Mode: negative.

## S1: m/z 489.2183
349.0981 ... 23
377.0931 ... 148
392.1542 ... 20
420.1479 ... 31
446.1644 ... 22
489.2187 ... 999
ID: Likely formula C32H30N2O3 ([M-H]-, ion C32H29N2O3-). Estimated probability 0.98.
Ranked candidates for C32H30N2O3 [M-H]-: 0.27 Terrequinone A, C=CC(C)(C)c1[nH]c2ccccc2c1C1=C(O)C(CC=C(C)C)=C(c2c[nH]c3ccccc23)C(=O)C1=O; 0.07 C=CC(C)(C)c1[nH]c2ccccc2c1C1=C(CC=C(C)C)C(O)=C(c2c[nH]c3ccccc23)C(=O)C1=O; 0.07 C=CC(C)(C)n1cc(C2=C(O)C(=O)C(c3c[nH]c4ccccc34)=C(CC=C(C)C)C2=O)c2ccccc21 (in silico); 0.59 something else
Peak formulas, by exact mass: 489.2187: C32H29N2O3- (precursor); 446.1644: C29H22N2O3-•; 420.1479: C27H20N2O3-•; 392.1542: C26H20N2O2-•; 377.0931: C24H13N2O3-; 349.0981: C23H13N2O2-

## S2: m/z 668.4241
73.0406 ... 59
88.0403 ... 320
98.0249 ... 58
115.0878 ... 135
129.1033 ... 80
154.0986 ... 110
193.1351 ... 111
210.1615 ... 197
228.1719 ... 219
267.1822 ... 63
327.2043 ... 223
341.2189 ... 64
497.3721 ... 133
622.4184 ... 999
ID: The ion is C33H58N5O9-. Estimated probability 0.99.
Peak formulas, by exact mass: 622.4184: C32H56N5O7- (CH2O2 lost); 497.3721: C26H49N4O5-; 327.2043: C15H27N4O4-; 228.1719: C11H22N3O2-; 210.1615: C11H20N3O-; 193.1351: C11H17N2O-; 154.0986: C7H12N3O-; 129.1033: C6H13N2O-; 115.0878: C5H11N2O-; 98.0249: C4H4NO2-; 88.0403: C3H6NO2-; 73.0406: C2H5N2O-

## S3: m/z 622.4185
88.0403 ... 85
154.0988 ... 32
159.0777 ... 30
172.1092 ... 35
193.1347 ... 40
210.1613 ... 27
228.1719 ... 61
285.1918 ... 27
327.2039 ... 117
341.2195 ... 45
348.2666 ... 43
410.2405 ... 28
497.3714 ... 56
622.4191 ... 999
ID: Likely formula C32H57N5O7 ([M-H]-, ion C32H56N5O7-). Estimated probability 1.00.
Peak formulas, by exact mass: 622.4191: C32H56N5O7- (precursor); 497.3714: C26H49N4O5-; 410.2405: C19H32N5O5-; 348.2666: C20H34N3O2-; 341.2195: C16H29N4O4-; 327.2039: C15H27N4O4-; 228.1719: C11H22N3O2-; 210.1613: C11H20N3O-; 193.1347: C11H17N2O-; 172.1092: C7H14N3O2-; 159.0777: C6H11N2O3-; 154.0988: C7H12N3O-; 88.0403: C3H6NO2-

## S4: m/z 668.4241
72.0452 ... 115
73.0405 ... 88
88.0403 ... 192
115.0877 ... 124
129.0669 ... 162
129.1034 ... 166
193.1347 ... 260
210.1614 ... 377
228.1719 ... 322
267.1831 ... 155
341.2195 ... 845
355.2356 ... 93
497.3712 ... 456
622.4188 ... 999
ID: The ion is C33H58N5O9-. Estimated probability 1.00.
Peak formulas, by exact mass: 622.4188: C32H56N5O7- (CH2O2 lost); 355.2356: C17H31N4O4-; 267.1831: C13H23N4O2-; 228.1719: C11H22N3O2-; 210.1614: C11H20N3O-; 193.1347: C11H17N2O-; 129.1034: C6H13N2O-; 129.0669: C5H9N2O2-; 115.0877: C5H11N2O-; 88.0403: C3H6NO2-; 73.0405: C2H5N2O-; 72.0452: C3H6NO-

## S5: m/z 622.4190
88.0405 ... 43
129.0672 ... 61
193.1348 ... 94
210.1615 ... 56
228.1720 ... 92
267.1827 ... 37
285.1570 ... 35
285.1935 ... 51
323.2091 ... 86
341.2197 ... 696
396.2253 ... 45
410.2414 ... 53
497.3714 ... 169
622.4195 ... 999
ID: Likely formula C32H57N5O7 ([M-H]-, ion C32H56N5O7-). Estimated probability 0.96.
Peak formulas, by exact mass: 622.4195: C32H56N5O7- (precursor); 497.3714: C26H49N4O5-; 410.2414: C19H32N5O5-; 396.2253: C18H30N5O5-; 341.2197: C16H29N4O4-; 323.2091: C16H27N4O3-; 285.1935: C13H25N4O3-; 285.1570: C12H21N4O4-; 267.1827: C13H23N4O2-; 228.1720: C11H22N3O2-; 210.1615: C11H20N3O-; 193.1348: C11H17N2O-; 129.0672: C5H9N2O2-; 88.0405: C3H6NO2-

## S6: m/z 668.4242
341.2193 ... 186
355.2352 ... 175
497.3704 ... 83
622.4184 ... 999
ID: The ion is C33H58N5O9-. Estimated probability 1.00.
Peak formulas, by exact mass: 622.4184: C32H56N5O7- (CH2O2 lost)

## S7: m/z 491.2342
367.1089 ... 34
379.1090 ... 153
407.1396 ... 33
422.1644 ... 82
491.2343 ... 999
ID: Likely formula C32H32N2O3 ([M-H]-, ion C32H31N2O3-). Estimated probability 0.93.
Peak formulas, by exact mass: 491.2343: C32H31N2O3- (precursor); 422.1644: C27H22N2O3-•; 407.1396: C26H19N2O3- (C6H12 lost); 379.1090: C24H15N2O3-; 367.1089: C23H15N2O3-

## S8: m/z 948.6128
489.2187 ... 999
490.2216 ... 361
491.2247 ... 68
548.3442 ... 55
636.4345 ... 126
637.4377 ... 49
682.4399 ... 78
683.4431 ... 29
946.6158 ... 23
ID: No confident match or formula.

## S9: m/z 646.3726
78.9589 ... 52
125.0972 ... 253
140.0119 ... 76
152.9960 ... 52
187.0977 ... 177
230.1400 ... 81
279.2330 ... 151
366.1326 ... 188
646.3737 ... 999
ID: The ion is C32H57NO10P-. Class: Glycerophospholipids. Estimated probability 1.00.
Peak formulas, by exact mass: 646.3737: C32H57NO10P- (precursor); 366.1326: C14H25NO8P-; 279.2330: C18H31O2-; 230.1400: C11H20NO4-; 187.0977: C9H15O4-; 152.9960: C3H6O5P-; 140.0119: C2H7NO4P-; 125.0972: C8H13O-; 78.9589: O3P-

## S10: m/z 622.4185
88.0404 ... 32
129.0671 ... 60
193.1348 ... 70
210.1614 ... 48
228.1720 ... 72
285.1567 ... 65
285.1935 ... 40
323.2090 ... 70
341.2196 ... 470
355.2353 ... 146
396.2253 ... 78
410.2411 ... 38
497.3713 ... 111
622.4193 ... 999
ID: Likely formula C32H57N5O7 ([M-H]-, ion C32H56N5O7-). Estimated probability 0.98.
Peak formulas, by exact mass: 622.4193: C32H56N5O7- (precursor); 497.3713: C26H49N4O5-; 410.2411: C19H32N5O5-; 396.2253: C18H30N5O5-; 355.2353: C17H31N4O4-; 341.2196: C16H29N4O4-; 323.2090: C16H27N4O3-; 285.1935: C13H25N4O3-; 285.1567: C12H21N4O4-; 228.1720: C11H22N3O2-; 210.1614: C11H20N3O-; 193.1348: C11H17N2O-; 129.0671: C5H9N2O2-; 88.0404: C3H6NO2-

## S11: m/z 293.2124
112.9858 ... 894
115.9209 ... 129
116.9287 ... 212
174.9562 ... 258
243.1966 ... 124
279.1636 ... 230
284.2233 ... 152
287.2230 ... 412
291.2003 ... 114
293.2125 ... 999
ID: Not annotated.

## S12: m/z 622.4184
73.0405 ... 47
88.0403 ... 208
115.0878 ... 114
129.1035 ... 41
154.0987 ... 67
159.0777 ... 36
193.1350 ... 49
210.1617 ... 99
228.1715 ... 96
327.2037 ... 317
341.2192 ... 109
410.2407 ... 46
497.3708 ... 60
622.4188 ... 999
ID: Likely formula C32H57N5O7 ([M-H]-, ion C32H56N5O7-). Class: Peptidomimetics. Estimated probability 0.99.
Peak formulas, by exact mass: 622.4188: C32H56N5O7- (precursor); 497.3708: C26H49N4O5-; 410.2407: C19H32N5O5-; 341.2192: C16H29N4O4-; 327.2037: C15H27N4O4-; 228.1715: C11H22N3O2-; 210.1617: C11H20N3O-; 193.1350: C11H17N2O-; 159.0777: C6H11N2O3-; 154.0987: C7H12N3O-; 129.1035: C6H13N2O-; 115.0878: C5H11N2O-; 88.0403: C3H6NO2-; 73.0405: C2H5N2O-

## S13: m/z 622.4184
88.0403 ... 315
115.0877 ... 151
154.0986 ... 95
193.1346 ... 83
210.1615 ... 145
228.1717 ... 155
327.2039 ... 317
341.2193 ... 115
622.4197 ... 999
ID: Likely formula C32H57N5O7 ([M-H]-, ion C32H56N5O7-). Estimated probability 0.95.
Peak formulas, by exact mass: 622.4197: C32H56N5O7- (precursor); 341.2193: C16H29N4O4-; 327.2039: C15H27N4O4-; 228.1717: C11H22N3O2-; 210.1615: C11H20N3O-; 193.1346: C11H17N2O-; 154.0986: C7H12N3O-; 115.0877: C5H11N2O-; 88.0403: C3H6NO2-

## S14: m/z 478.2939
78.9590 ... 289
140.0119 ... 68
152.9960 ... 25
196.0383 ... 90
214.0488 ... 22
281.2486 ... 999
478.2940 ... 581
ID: Lipid: LPE 18:1 (C23H46NO7P, [M-H]-).
Peak formulas, by exact mass: 478.2940: C23H45NO7P- (precursor); 281.2486: C18H33O2-; 196.0383: C5H11NO5P-; 140.0119: C2H7NO4P-; 78.9590: O3P-

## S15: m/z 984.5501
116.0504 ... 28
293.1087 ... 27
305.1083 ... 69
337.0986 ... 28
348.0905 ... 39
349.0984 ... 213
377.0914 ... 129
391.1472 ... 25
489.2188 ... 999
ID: No confident match or formula.

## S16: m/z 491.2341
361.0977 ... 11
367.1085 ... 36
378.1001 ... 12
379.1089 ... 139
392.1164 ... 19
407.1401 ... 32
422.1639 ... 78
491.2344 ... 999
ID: Likely formula C32H32N2O3 ([M-H]-, ion C32H31N2O3-). Estimated probability 0.93.
Peak formulas, by exact mass: 491.2344: C32H31N2O3- (precursor); 422.1639: C27H22N2O3-•; 407.1401: C26H19N2O3- (C6H12 lost); 392.1164: C25H16N2O3-•; 379.1089: C24H15N2O3-; 367.1085: C23H15N2O3-; 361.0977: C24H13N2O2-

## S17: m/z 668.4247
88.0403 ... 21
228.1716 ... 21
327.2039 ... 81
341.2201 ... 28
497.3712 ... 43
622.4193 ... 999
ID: The ion is C33H58N5O9-. Estimated probability 1.00.
Peak formulas, by exact mass: 622.4193: C32H56N5O7- (CH2O2 lost); 327.2039: C15H27N4O4-

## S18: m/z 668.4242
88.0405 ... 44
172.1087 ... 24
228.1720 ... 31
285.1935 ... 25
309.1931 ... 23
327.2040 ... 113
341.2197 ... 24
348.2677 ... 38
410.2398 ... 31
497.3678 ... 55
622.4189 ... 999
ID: The ion is C33H58N5O9-. Estimated probability 1.00.
Peak formulas, by exact mass: 622.4189: C32H56N5O7- (CH2O2 lost); 327.2040: C15H27N4O4-; 88.0405: C3H6NO2-

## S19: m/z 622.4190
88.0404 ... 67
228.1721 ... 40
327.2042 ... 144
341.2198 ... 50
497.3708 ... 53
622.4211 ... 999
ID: Likely formula C32H57N5O7 ([M-H]-, ion C32H56N5O7-). Estimated probability 0.99.
Peak formulas, by exact mass: 622.4211: C32H56N5O7- (precursor); 497.3708: C26H49N4O5-; 341.2198: C16H29N4O4-; 327.2042: C15H27N4O4-; 228.1721: C11H22N3O2-; 88.0404: C3H6NO2-

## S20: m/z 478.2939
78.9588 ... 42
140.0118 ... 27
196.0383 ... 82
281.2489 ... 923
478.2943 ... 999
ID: Level 3: LPE 18:1 | C23H46NO7P | [M-H]-. Double-bond position and branching are not determined.
Peak formulas, by exact mass: 478.2943: C23H45NO7P- (precursor); 281.2489: C18H33O2-; 196.0383: C5H11NO5P-; 78.9588: O3P-

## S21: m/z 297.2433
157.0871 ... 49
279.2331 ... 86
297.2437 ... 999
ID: The ion is C18H33O3-. Estimated probability 1.00.
Peak formulas, by exact mass: 297.2437: C18H33O3- (precursor); 279.2331: C18H31O2- (H2O lost); 157.0871: C8H13O3-

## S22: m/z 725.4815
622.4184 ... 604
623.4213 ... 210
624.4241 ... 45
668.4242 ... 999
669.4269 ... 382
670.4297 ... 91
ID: Unknown.

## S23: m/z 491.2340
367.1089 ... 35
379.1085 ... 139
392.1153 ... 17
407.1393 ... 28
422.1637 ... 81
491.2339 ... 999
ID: Likely formula C32H32N2O3 ([M-H]-, ion C32H31N2O3-). Estimated probability 0.93.
Peak formulas, by exact mass: 491.2339: C32H31N2O3- (precursor); 422.1637: C27H22N2O3-•; 407.1393: C26H19N2O3- (C6H12 lost); 379.1085: C24H15N2O3-; 367.1089: C23H15N2O3-

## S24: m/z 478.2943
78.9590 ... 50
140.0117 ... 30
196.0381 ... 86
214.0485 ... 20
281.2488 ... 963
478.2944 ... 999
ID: lysophosphatidylethanolamine; LPE 18:1; C23H46NO7P; [M-H]-.
Peak formulas, by exact mass: 478.2944: C23H45NO7P- (precursor); 281.2488: C18H33O2-; 196.0381: C5H11NO5P-; 78.9590: O3P-

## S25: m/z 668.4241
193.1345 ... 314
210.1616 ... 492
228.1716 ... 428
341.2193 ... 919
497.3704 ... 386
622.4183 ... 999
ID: The ion is C33H58N5O9-. Estimated probability 1.00.
Peak formulas, by exact mass: 622.4183: C32H56N5O7- (CH2O2 lost); 228.1716: C11H22N3O2-; 210.1616: C11H20N3O-; 193.1345: C11H17N2O-

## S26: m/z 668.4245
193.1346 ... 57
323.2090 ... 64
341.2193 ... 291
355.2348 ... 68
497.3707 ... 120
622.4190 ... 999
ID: The ion is C33H58N5O9-. Class: Peptidomimetics. Estimated probability 1.00.
Peak formulas, by exact mass: 622.4190: C32H56N5O7- (CH2O2 lost); 323.2090: C16H27N4O3-; 193.1346: C11H17N2O-

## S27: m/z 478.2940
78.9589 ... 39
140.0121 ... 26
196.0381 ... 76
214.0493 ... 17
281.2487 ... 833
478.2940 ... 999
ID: Lipid: LPE 18:1 (C23H46NO7P, [M-H]-).
Peak formulas, by exact mass: 478.2940: C23H45NO7P- (precursor); 281.2487: C18H33O2-; 196.0381: C5H11NO5P-; 78.9589: O3P-

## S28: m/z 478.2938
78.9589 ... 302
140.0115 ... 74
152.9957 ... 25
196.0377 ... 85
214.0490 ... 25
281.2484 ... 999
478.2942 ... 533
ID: Fragments are those of a lysophosphatidylethanolamine. Mass fits LPE 18:1, C23H46NO7P, as [M-H]-.
Peak formulas, by exact mass: 478.2942: C23H45NO7P- (precursor); 281.2484: C18H33O2-; 196.0377: C5H11NO5P-; 140.0115: C2H7NO4P-; 78.9589: O3P-

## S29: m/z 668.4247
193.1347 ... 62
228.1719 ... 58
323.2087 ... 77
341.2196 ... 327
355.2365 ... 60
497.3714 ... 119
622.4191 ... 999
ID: The ion is C33H58N5O9-. Estimated probability 1.00.
Peak formulas, by exact mass: 622.4191: C32H56N5O7- (CH2O2 lost); 341.2196: C16H29N4O4-; 228.1719: C11H22N3O2-; 193.1347: C11H17N2O-

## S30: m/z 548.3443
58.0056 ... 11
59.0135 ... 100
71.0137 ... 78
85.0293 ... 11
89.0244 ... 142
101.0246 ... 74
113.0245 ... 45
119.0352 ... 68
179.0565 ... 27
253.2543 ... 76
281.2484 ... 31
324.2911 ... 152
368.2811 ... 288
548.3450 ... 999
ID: Likely formula C27H51NO10 ([M-H]-, ion C27H50NO10-). Estimated probability 0.96.
Peak formulas, by exact mass: 548.3450: C27H50NO10- (precursor); 368.2811: C21H38NO4-; 324.2911: C20H38NO2-; 281.2484: C18H33O2-; 253.2543: C17H33O-; 179.0565: C6H11O6-; 119.0352: C4H7O4-; 113.0245: C5H5O3-; 101.0246: C4H5O3-; 89.0244: C3H5O3-; 71.0137: C3H3O2-; 59.0135: C2H3O2-

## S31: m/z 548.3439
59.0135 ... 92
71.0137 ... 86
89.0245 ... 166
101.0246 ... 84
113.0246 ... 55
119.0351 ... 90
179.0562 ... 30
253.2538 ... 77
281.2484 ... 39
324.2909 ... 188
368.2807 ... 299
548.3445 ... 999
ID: The ion is C27H50NO10-. Estimated probability 0.99.
Peak formulas, by exact mass: 548.3445: C27H50NO10- (precursor); 368.2807: C21H38NO4-; 324.2909: C20H38NO2-; 281.2484: C18H33O2-; 253.2538: C17H33O-; 179.0562: C6H11O6-; 119.0351: C4H7O4-; 113.0246: C5H5O3-; 101.0246: C4H5O3-; 89.0245: C3H5O3-; 71.0137: C3H3O2-; 59.0135: C2H3O2-

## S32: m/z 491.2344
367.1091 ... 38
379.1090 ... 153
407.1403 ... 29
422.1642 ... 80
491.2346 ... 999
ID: Likely formula C32H32N2O3 ([M-H]-, ion C32H31N2O3-). Estimated probability 0.93.
Peak formulas, by exact mass: 491.2346: C32H31N2O3- (precursor); 422.1642: C27H22N2O3-•; 407.1403: C26H19N2O3- (C6H12 lost); 379.1090: C24H15N2O3-; 367.1091: C23H15N2O3-

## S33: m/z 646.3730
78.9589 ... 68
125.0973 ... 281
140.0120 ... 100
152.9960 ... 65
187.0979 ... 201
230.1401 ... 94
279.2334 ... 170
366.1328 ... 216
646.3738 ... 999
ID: The ion is C32H57NO10P-. Estimated probability 1.00.
Peak formulas, by exact mass: 646.3738: C32H57NO10P- (precursor); 366.1328: C14H25NO8P-; 279.2334: C18H31O2-; 230.1401: C11H20NO4-; 187.0979: C9H15O4-; 152.9960: C3H6O5P-; 140.0120: C2H7NO4P-; 125.0973: C8H13O-; 78.9589: O3P-
